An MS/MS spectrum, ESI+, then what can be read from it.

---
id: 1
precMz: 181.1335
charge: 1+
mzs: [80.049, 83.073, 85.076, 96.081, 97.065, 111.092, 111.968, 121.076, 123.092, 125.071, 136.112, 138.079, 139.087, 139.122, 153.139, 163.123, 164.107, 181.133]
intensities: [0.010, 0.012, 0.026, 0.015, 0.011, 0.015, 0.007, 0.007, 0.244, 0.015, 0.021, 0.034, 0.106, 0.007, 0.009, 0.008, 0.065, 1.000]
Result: Ion formula C10H17N2O+; adduct and structure open. (p = 0.99). Eluted at 151 s.
Peak formulas, by exact mass: 181.133: C10H17N2O+ (precursor); 164.107: C10H14NO+ (NH3 lost); 139.087: C7H11N2O+ (C3H6 lost); 138.079: C7H10N2O+•; 136.112: C9H14N+ (CH3NO lost); 125.071: C6H9N2O+ (C4H8 lost); 123.092: C7H11N2+ (C3H6O lost); 111.092: C6H11N2+ (C4H6O lost); 97.065: C6H9O+ (C4H8N2 lost); 96.081: C6H10N+ (C4H7NO lost); 85.076: C4H9N2+ (C6H8O lost)

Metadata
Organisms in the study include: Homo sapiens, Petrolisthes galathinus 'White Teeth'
Mass spectrometer: Q Exactive
Study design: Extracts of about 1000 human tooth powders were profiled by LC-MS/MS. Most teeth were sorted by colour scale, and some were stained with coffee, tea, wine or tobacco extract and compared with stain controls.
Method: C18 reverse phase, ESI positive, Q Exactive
Extract: methanol-water (1:1)
Dataset: phase2 1000 teeth
Tags: Teeth, Stains
